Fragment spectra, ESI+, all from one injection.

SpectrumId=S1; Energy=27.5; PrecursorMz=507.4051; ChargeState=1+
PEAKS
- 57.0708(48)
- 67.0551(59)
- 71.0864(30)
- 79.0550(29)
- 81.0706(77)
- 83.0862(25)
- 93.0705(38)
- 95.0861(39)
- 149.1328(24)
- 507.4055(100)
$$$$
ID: Best ion formula, uncertain: C31H55O5+.
Assigned peaks: 57.0708 C4H9+ | 67.0551 C5H7+ | 71.0864 C5H11+ | 79.0550 C6H7+ | 81.0706 C6H9+ | 83.0862 C6H11+ | 93.0705 C7H9+ | 95.0861 C7H11+ | 149.1328 C11H17+ | 507.4055 C31H55O5+ precursor

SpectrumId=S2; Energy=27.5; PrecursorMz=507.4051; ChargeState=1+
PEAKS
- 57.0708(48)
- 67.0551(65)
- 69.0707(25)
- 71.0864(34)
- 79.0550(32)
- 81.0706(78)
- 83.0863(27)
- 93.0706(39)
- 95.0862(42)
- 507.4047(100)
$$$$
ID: Best ion formula, uncertain: C31H55O5+.
Assigned peaks: 57.0708 C4H9+ | 67.0551 C5H7+ | 69.0707 C5H9+ | 71.0864 C5H11+ | 79.0550 C6H7+ | 81.0706 C6H9+ | 83.0863 C6H11+ | 93.0706 C7H9+ | 95.0862 C7H11+ | 507.4047 C31H55O5+ precursor

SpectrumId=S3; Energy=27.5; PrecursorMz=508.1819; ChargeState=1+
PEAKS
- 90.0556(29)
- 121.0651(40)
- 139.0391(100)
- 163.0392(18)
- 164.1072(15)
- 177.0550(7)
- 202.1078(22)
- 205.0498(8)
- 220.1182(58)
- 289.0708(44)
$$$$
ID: Precursor ion composition C24H30NO11+; no structure assigned.
Assigned peaks: 121.0651 C8H9O+ | 139.0391 C7H7O3+ | 163.0392 C9H7O3+ | 164.1072 C10H14NO+ | 177.0550 C10H9O3+ | 202.1078 C9H16NO4+ | 205.0498 C11H9O4+ | 220.1182 C9H18NO5+ | 289.0708 C15H13O6+

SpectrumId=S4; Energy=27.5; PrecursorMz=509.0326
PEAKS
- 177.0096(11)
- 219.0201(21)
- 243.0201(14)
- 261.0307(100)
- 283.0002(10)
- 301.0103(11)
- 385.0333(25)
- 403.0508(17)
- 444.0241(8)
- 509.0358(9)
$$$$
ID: Not annotated.

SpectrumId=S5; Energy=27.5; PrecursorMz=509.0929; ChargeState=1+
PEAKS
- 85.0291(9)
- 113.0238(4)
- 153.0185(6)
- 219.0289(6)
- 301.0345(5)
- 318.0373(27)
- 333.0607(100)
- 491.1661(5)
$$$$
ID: Ion formula C22H21O14+; adduct and structure open. Class: Flavonoids. Estimated probability 1.00.
Assigned peaks: 85.0291 C4H5O2+ | 113.0238 C5H5O3+ | 153.0185 C7H5O4+ | 219.0289 C11H7O5+ | 301.0345 C15H9O7+ | 318.0373 C15H10O8+• | 333.0607 C16H13O8+

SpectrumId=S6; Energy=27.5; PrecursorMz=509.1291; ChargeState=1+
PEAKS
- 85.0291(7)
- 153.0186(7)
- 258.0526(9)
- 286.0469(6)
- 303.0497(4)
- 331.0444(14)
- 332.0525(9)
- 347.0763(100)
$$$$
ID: C23H25O13+; most likely C23H24O13 as [M+H]+. No structure assigned. Class: Flavonoids. Estimated probability 0.98.
Possible structures for C23H24O13 [M+H]+ (probability): Syringetin-3-O-glucoside, COc1cc(-c2oc3cc(O)cc(O)c3c(=O)c2OC2OC(CO)C(O)C(O)C2O)cc(OC)c1O, p=30% | something else, p=70%
Assigned peaks: 85.0291 C4H5O2+ | 153.0186 C7H5O4+ | 303.0497 C15H11O7+ | 331.0444 C16H11O8+ | 347.0763 C17H15O8+

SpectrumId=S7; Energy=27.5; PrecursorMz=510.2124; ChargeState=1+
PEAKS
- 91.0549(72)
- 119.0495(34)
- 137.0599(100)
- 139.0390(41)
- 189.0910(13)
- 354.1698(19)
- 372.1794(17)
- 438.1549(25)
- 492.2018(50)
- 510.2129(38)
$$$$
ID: Ion formula C28H32NO8+; adduct and structure open. Estimated probability 0.98.
Assigned peaks: 91.0549 C7H7+ | 119.0495 C8H7O+ | 137.0599 C8H9O2+ | 139.0390 C7H7O3+ | 189.0910 C12H13O2+ | 354.1698 C21H24NO4+ | 438.1549 C24H24NO7+ loss of C4H8O | 492.2018 C28H30NO7+ loss of H2O | 510.2129 C28H32NO8+ precursor

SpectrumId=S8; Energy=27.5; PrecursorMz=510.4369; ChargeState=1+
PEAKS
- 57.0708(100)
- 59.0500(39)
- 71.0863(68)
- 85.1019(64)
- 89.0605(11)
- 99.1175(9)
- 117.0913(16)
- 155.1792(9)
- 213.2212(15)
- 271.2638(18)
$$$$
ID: C27H60NO7+; most likely C27H56O7 as [M+NH4]+. No structure assigned. Class: Organooxygen compounds. Estimated probability 0.99.
Possible structures for C27H56O7 [M+NH4]+ (probability): CCCCCCCCCCCOCC(C)OCC(C)OCC(C)OCC(C)OCCOCCO (in silico), p=22% | something else, p=78%
Assigned peaks: 57.0708 C4H9+ | 59.0500 C3H7O+ | 71.0863 C5H11+ | 85.1019 C6H13+ | 99.1175 C7H15+ | 117.0913 C6H13O2+ | 155.1792 C11H23+ | 213.2212 C14H29O+ | 271.2638 C17H35O2+

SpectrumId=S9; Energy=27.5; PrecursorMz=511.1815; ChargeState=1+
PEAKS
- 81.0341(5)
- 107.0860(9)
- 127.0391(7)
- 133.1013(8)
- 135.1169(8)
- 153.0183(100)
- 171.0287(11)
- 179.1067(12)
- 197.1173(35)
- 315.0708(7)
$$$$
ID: C24H31O12+; most likely C24H30O12 as [M+H]+. No structure assigned. Estimated probability 0.99.
Assigned peaks: 81.0341 C5H5O+ | 107.0860 C8H11+ | 127.0391 C6H7O3+ | 133.1013 C10H13+ | 135.1169 C10H15+ | 153.0183 C7H5O4+ | 171.0287 C7H7O5+ | 179.1067 C11H15O2+ | 197.1173 C11H17O3+ | 315.0708 C13H15O9+

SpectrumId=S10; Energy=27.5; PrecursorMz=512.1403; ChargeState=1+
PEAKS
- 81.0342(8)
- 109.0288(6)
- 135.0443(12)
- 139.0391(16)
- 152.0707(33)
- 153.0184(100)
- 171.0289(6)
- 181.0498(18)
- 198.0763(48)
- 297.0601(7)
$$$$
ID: Ion formula C22H26NO13+; adduct and structure open. Estimated probability 1.00.
Assigned peaks: 81.0342 C5H5O+ | 109.0288 C6H5O2+ | 135.0443 C8H7O2+ | 139.0391 C7H7O3+ | 152.0707 C8H10NO2+ | 153.0184 C7H5O4+ | 171.0289 C7H7O5+ | 181.0498 C9H9O4+ | 198.0763 C9H12NO4+ | 297.0601 C13H13O8+

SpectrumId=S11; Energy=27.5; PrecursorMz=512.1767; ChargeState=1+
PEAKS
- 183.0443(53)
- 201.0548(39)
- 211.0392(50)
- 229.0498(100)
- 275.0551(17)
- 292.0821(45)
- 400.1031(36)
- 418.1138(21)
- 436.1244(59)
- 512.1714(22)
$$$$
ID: Best ion formula, uncertain: C23H30NO12+. Estimated probability 0.79.
Assigned peaks: 183.0443 C12H7O2+ | 201.0548 C12H9O3+ | 211.0392 C13H7O3+ | 229.0498 C13H9O4+ | 275.0551 C14H11O6+ | 292.0821 C14H14NO6+ | 400.1031 C20H18NO8+ | 418.1138 C20H20NO9+ loss of C3H10O3 | 436.1244 C20H22NO10+ loss of C3H8O2 | 512.1714 C23H30NO12+ precursor

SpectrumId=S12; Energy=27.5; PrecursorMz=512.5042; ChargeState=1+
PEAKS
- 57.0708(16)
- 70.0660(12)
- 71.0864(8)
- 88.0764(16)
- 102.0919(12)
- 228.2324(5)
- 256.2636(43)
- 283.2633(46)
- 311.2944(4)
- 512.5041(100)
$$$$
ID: Ion formula C32H66NO3+; adduct and structure open. Estimated probability 0.99.
Assigned peaks: 57.0708 C4H9+ | 70.0660 C4H8N+ | 71.0864 C5H11+ | 88.0764 C4H10NO+ | 102.0919 C5H12NO+ | 228.2324 C14H30NO+ | 256.2636 C16H34NO+ | 283.2633 C18H35O2+ | 311.2944 C20H39O2+ | 512.5041 C32H66NO3+ precursor

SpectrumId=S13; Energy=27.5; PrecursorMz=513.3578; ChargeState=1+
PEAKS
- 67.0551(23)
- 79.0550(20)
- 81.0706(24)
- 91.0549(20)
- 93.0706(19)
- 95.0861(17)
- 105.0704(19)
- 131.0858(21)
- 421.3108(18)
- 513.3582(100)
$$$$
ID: Ion formula C32H49O5+; adduct and structure open. Estimated probability 0.99.
Assigned peaks: 67.0551 C5H7+ | 79.0550 C6H7+ | 81.0706 C6H9+ | 91.0549 C7H7+ | 93.0706 C7H9+ | 95.0861 C7H11+ | 105.0704 C8H9+ | 131.0858 C10H11+ | 421.3108 C29H41O2+ loss of C3H8O3 | 513.3582 C32H49O5+ precursor

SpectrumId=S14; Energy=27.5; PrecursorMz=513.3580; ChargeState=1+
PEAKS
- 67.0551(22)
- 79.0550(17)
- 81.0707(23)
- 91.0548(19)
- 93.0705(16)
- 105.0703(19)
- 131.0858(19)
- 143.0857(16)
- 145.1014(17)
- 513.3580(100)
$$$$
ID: Ion formula C32H49O5+; adduct and structure open. Estimated probability 0.99.
Assigned peaks: 67.0551 C5H7+ | 79.0550 C6H7+ | 81.0707 C6H9+ | 91.0548 C7H7+ | 93.0705 C7H9+ | 105.0703 C8H9+ | 131.0858 C10H11+ | 143.0857 C11H11+ | 145.1014 C11H13+ | 513.3580 C32H49O5+ precursor

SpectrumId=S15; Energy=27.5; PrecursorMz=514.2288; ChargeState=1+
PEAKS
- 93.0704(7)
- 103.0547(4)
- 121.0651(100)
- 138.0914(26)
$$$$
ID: Best ion formula, uncertain: C24H36NO11+. Estimated probability 0.53.
Assigned peaks: 93.0704 C7H9+ | 103.0547 C8H7+ | 121.0651 C8H9O+ | 138.0914 C8H12NO+

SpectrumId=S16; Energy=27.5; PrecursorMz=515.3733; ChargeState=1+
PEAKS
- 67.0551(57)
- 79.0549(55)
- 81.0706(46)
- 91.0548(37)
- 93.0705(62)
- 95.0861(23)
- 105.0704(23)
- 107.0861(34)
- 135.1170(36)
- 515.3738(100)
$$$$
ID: Ion formula C32H51O5+; adduct and structure open. Estimated probability 0.99.
Assigned peaks: 67.0551 C5H7+ | 79.0549 C6H7+ | 81.0706 C6H9+ | 91.0548 C7H7+ | 93.0705 C7H9+ | 95.0861 C7H11+ | 105.0704 C8H9+ | 107.0861 C8H11+ | 135.1170 C10H15+ | 515.3738 C32H51O5+ precursor

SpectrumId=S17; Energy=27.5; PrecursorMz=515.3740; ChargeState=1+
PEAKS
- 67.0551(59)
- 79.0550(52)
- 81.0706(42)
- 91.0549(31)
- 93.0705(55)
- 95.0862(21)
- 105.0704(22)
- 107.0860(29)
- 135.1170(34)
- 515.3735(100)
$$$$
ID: Ion formula C32H51O5+; adduct and structure open. Estimated probability 0.99.
Assigned peaks: 67.0551 C5H7+ | 79.0550 C6H7+ | 81.0706 C6H9+ | 91.0549 C7H7+ | 93.0705 C7H9+ | 95.0862 C7H11+ | 105.0704 C8H9+ | 107.0860 C8H11+ | 135.1170 C10H15+ | 515.3735 C32H51O5+ precursor

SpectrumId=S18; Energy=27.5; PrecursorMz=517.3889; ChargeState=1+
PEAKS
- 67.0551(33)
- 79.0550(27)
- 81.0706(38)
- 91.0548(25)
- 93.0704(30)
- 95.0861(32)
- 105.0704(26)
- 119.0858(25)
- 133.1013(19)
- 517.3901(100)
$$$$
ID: Ion formula C32H53O5+; adduct and structure open. Estimated probability 0.98.
Assigned peaks: 67.0551 C5H7+ | 79.0550 C6H7+ | 81.0706 C6H9+ | 91.0548 C7H7+ | 93.0704 C7H9+ | 95.0861 C7H11+ | 105.0704 C8H9+ | 119.0858 C9H11+ | 133.1013 C10H13+ | 517.3901 C32H53O5+ precursor

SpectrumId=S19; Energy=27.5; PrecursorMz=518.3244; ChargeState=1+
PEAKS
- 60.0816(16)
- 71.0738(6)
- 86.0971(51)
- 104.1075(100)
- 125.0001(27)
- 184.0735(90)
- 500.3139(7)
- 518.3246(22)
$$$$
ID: LPC 18:3, C26H48NO7P, [M+H]+; lysophosphatidylcholine by its class-specific fragments. The chain is known only by its carbons and double bonds.
Assigned peaks: 60.0816 C3H10N+ | 86.0971 C5H12N+ | 104.1075 C5H14NO+ | 125.0001 C2H6O4P+ | 184.0735 C5H15NO4P+ | 500.3139 C26H47NO6P+ loss of H2O | 518.3246 C26H49NO7P+ precursor

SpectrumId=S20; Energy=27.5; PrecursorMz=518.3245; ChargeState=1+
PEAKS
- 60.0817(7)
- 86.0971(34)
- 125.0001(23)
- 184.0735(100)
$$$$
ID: lysophosphatidylcholine; LPC 18:3; C26H48NO7P; [M+H]+. Double-bond position and branching are not determined.
Assigned peaks: 60.0817 C3H10N+ | 86.0971 C5H12N+ | 125.0001 C2H6O4P+ | 184.0735 C5H15NO4P+

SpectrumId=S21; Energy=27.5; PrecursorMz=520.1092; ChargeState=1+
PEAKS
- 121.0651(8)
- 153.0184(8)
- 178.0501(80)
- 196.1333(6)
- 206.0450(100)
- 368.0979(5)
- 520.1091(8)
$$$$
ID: Ion formula C23H22NO13+; adduct and structure open. Estimated probability 1.00.
Assigned peaks: 121.0651 C8H9O+ | 153.0184 C7H5O4+ | 178.0501 C9H8NO3+ | 206.0450 C10H8NO4+ | 368.0979 C16H18NO9+ | 520.1091 C23H22NO13+ precursor

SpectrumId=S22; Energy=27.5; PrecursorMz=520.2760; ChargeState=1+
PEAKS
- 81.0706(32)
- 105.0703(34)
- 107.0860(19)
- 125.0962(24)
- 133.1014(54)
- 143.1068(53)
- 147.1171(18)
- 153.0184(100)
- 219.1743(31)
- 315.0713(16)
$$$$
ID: C24H42NO11+; most likely C24H38O11 as [M+NH4]+. No structure assigned. Estimated probability 0.93.
Assigned peaks: 81.0706 C6H9+ | 105.0703 C8H9+ | 107.0860 C8H11+ | 125.0962 C8H13O+ | 133.1014 C10H13+ | 143.1068 C8H15O2+ | 147.1171 C11H15+ | 153.0184 C7H5O4+ | 219.1743 C15H23O+

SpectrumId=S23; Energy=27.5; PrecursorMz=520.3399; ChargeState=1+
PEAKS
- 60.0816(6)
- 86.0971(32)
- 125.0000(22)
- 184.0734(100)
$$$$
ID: Lipid: LPC 18:2 (C26H50NO7P, [M+H]+).
Assigned peaks: 60.0816 C3H10N+ | 86.0971 C5H12N+ | 125.0000 C2H6O4P+ | 184.0734 C5H15NO4P+

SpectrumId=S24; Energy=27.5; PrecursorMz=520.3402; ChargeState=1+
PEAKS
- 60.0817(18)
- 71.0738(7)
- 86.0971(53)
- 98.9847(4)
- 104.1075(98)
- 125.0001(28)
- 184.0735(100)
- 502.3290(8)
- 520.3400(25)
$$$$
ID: [M+H]+ of LPC 18:2, C26H50NO7P (rule-based lipid annotation). The chain is known only by its carbons and double bonds.
Assigned peaks: 60.0817 C3H10N+ | 86.0971 C5H12N+ | 98.9847 H4O4P+ | 104.1075 C5H14NO+ | 125.0001 C2H6O4P+ | 184.0735 C5H15NO4P+ | 502.3290 C26H49NO6P+ loss of H2O | 520.3400 C26H51NO7P+ precursor

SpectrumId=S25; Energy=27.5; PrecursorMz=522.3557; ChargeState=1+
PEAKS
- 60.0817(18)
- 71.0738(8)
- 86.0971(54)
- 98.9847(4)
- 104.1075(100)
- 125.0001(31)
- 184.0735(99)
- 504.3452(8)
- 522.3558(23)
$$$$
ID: LPC 18:1, C26H52NO7P, [M+H]+; lysophosphatidylcholine by its class-specific fragments.
Assigned peaks: 60.0817 C3H10N+ | 86.0971 C5H12N+ | 98.9847 H4O4P+ | 104.1075 C5H14NO+ | 125.0001 C2H6O4P+ | 184.0735 C5H15NO4P+ | 504.3452 C26H51NO6P+ loss of H2O | 522.3558 C26H53NO7P+ precursor

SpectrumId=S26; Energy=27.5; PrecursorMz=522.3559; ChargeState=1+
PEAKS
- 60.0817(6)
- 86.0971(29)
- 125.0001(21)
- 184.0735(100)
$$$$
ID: Lipid: LPC 18:1 (C26H52NO7P, [M+H]+).
Assigned peaks: 60.0817 C3H10N+ | 86.0971 C5H12N+ | 125.0001 C2H6O4P+ | 184.0735 C5H15NO4P+

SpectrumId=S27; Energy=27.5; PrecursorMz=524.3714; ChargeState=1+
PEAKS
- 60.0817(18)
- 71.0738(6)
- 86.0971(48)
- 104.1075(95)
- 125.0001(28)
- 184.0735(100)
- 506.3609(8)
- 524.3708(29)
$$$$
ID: lysophosphatidylcholine; LPC 18:0; C26H54NO7P; [M+H]+.
Assigned peaks: 60.0817 C3H10N+ | 86.0971 C5H12N+ | 104.1075 C5H14NO+ | 125.0001 C2H6O4P+ | 184.0735 C5H15NO4P+ | 506.3609 C26H53NO6P+ loss of H2O | 524.3708 C26H55NO7P+ precursor

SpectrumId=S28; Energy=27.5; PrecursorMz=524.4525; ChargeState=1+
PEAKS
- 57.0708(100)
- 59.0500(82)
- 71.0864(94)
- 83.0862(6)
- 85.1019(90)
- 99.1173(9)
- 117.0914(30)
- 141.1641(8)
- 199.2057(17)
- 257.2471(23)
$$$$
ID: C28H62NO7+; most likely C28H58O7 as [M+NH4]+. No structure assigned. Class: Organooxygen compounds. Estimated probability 0.98.
Possible structures for C28H58O7 [M+NH4]+ (probability): CCCCCCCCCCCCOCC(C)OCC(C)OCC(C)OCC(C)OCCOCCO, p=12% | CCCCCCCCCCOCC(C)OCC(C)OCC(C)OCC(C)OCC(C)OCC(C)O (in silico), p=9% | something else, p=79%
Assigned peaks: 57.0708 C4H9+ | 59.0500 C3H7O+ | 71.0864 C5H11+ | 83.0862 C6H11+ | 85.1019 C6H13+ | 99.1173 C7H15+ | 117.0914 C6H13O2+ | 141.1641 C10H21+ | 199.2057 C13H27O+ | 257.2471 C16H33O2+

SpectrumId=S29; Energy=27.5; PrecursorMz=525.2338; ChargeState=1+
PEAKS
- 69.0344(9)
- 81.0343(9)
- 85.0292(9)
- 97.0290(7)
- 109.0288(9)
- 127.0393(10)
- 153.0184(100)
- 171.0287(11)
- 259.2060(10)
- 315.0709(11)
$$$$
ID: C26H37O11+; most likely C26H36O11 as [M+H]+. No structure assigned. Estimated probability 0.84.
Possible structures for C26H36O11 [M+H]+ (probability): CC1=CC(=O)CC(C)(C)C1CCC(C)OC1OC(COC(=O)c2cc(O)c(O)c(O)c2)C(O)C(O)C1O, p=25% | something else, p=75%
Assigned peaks: 69.0344 C4H5O+ | 81.0343 C5H5O+ | 85.0292 C4H5O2+ | 97.0290 C5H5O2+ | 109.0288 C6H5O2+ | 127.0393 C6H7O3+ | 153.0184 C7H5O4+ | 171.0287 C7H7O5+ | 259.2060 C18H27O+ | 315.0709 C13H15O9+

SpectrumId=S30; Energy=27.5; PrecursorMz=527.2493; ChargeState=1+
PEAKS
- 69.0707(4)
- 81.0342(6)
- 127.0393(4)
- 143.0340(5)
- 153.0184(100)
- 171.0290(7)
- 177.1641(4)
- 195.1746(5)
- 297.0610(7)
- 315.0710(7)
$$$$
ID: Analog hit: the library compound | CC1=C(CCC(C)OC2OC(COC(=O)c3cc(O)c(O)c(O)c3)C(O)C(O)C2O)C(C)(C)CC(=O)C1 | [M+H]+ | delta +2.0157 | +H2. Likely C26H38O11, observed as [M+H]+. The scaffold is a hypothesis.
Assigned peaks: 81.0342 C5H5O+ | 127.0393 C6H7O3+ | 143.0340 C6H7O4+ | 153.0184 C7H5O4+ | 171.0290 C7H7O5+ | 177.1641 C13H21+ | 195.1746 C13H23O+ | 297.0610 C13H13O8+ | 315.0710 C13H15O9+

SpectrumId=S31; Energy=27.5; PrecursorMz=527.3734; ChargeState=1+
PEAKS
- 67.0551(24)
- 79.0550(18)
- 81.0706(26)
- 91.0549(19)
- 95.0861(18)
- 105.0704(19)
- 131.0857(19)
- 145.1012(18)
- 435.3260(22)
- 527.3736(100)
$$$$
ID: Ion formula C33H51O5+; adduct and structure open. Estimated probability 0.97.
Assigned peaks: 67.0551 C5H7+ | 79.0550 C6H7+ | 81.0706 C6H9+ | 91.0549 C7H7+ | 95.0861 C7H11+ | 105.0704 C8H9+ | 131.0857 C10H11+ | 145.1012 C11H13+ | 435.3260 C30H43O2+ loss of C3H8O3 | 527.3736 C33H51O5+ precursor

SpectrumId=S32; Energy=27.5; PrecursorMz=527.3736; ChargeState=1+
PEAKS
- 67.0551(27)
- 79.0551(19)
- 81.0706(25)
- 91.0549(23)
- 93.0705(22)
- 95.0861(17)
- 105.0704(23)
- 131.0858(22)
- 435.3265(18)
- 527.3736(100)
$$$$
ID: Ion formula C33H51O5+; adduct and structure open. Estimated probability 0.97.
Assigned peaks: 67.0551 C5H7+ | 79.0551 C6H7+ | 81.0706 C6H9+ | 91.0549 C7H7+ | 93.0705 C7H9+ | 95.0861 C7H11+ | 105.0704 C8H9+ | 131.0858 C10H11+ | 435.3265 C30H43O2+ loss of C3H8O3 | 527.3736 C33H51O5+ precursor

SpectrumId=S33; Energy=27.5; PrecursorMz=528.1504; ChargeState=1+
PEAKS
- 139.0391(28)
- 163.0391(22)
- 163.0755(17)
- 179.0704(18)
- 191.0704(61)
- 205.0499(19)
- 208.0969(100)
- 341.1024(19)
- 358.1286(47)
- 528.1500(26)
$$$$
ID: C26H26NO11+; most likely C26H25NO11 as [M+H]+. No structure assigned. Class: Flavonoids. Estimated probability 0.95.
Possible structures for C26H25NO11 [M+H]+ (probability): O=C(OC1Cc2c(O)cc(O)c(C3CCCN3)c2OC1c1cc(O)c(O)c(O)c1)c1cc(O)c(O)c(O)c1 (in silico), p=16% | O=C(OC1Cc2c(cc(O)c(C3CCCN3)c2O)OC1c1cc(O)c(O)c(O)c1)c1cc(O)c(O)c(O)c1 (in silico), p=4% | something else, p=80%
Assigned peaks: 139.0391 C7H7O3+ | 163.0391 C9H7O3+ | 163.0755 C10H11O2+ | 179.0704 C10H11O3+ | 191.0704 C11H11O3+ | 205.0499 C11H9O4+ | 208.0969 C11H14NO3+ | 341.1024 C19H17O6+ | 358.1286 C19H20NO6+ | 528.1500 C26H26NO11+ precursor

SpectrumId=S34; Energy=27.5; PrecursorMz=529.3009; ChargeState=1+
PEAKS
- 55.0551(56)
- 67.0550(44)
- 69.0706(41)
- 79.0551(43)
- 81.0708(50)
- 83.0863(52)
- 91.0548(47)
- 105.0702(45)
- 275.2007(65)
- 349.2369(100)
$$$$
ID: Ion formula C27H45O10+; adduct and structure open. Estimated probability 0.95.
Possible structures for C27H44O10 [M+H]+ (probability): CCC=CCC1C(=O)C=CC1CCCCCCCC(=O)OCC(O)COC1OC(CO)C(O)C(O)C1O, p=11% | something else, p=89%
Assigned peaks: 55.0551 C4H7+ | 67.0550 C5H7+ | 69.0706 C5H9+ | 79.0551 C6H7+ | 81.0708 C6H9+ | 83.0863 C6H11+ | 91.0548 C7H7+ | 105.0702 C8H9+ | 275.2007 C18H27O2+ | 349.2369 C21H33O4+

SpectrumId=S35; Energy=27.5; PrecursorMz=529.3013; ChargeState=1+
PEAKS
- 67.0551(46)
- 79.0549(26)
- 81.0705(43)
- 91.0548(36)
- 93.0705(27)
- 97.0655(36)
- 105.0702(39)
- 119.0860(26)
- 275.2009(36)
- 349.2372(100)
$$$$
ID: Ion formula C27H45O10+; adduct and structure open. Estimated probability 0.95.
Possible structures for C27H44O10 [M+H]+ (probability): CCC=CCC1C(=O)C=CC1CCCCCCCC(=O)OCC(O)COC1OC(CO)C(O)C(O)C1O, p=11% | something else, p=89%
Assigned peaks: 67.0551 C5H7+ | 79.0549 C6H7+ | 81.0705 C6H9+ | 91.0548 C7H7+ | 93.0705 C7H9+ | 97.0655 C6H9O+ | 105.0702 C8H9+ | 119.0860 C9H11+ | 275.2009 C18H27O2+ | 349.2372 C21H33O4+

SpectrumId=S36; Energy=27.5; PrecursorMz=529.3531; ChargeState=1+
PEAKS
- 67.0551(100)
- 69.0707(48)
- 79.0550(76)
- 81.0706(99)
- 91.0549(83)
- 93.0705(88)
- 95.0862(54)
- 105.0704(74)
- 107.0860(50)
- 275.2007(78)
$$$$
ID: Ion formula C32H49O6+; adduct and structure open. Estimated probability 0.98.
Assigned peaks: 67.0551 C5H7+ | 69.0707 C5H9+ | 79.0550 C6H7+ | 81.0706 C6H9+ | 91.0549 C7H7+ | 93.0705 C7H9+ | 95.0862 C7H11+ | 105.0704 C8H9+ | 107.0860 C8H11+ | 275.2007 C18H27O2+

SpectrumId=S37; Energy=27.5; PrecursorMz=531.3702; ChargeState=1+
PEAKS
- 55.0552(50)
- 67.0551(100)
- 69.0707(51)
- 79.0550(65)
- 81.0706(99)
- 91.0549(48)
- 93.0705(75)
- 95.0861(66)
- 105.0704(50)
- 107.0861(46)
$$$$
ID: Ion formula C32H51O6+; adduct and structure open. Estimated probability 0.96.
Assigned peaks: 55.0552 C4H7+ | 67.0551 C5H7+ | 69.0707 C5H9+ | 79.0550 C6H7+ | 81.0706 C6H9+ | 91.0549 C7H7+ | 93.0705 C7H9+ | 95.0861 C7H11+ | 105.0704 C8H9+ | 107.0861 C8H11+

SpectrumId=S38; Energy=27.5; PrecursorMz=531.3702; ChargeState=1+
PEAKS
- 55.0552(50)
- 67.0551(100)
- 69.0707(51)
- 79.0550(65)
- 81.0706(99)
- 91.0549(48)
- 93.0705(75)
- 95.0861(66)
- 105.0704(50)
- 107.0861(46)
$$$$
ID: Ion formula C32H51O6+; adduct and structure open. Estimated probability 0.96.
Assigned peaks: 55.0552 C4H7+ | 67.0551 C5H7+ | 69.0707 C5H9+ | 79.0550 C6H7+ | 81.0706 C6H9+ | 91.0549 C7H7+ | 93.0705 C7H9+ | 95.0861 C7H11+ | 105.0704 C8H9+ | 107.0861 C8H11+

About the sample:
Organism listed for the study: Calliandra haematocephala
Mass spectrometer: Q Exactive
Data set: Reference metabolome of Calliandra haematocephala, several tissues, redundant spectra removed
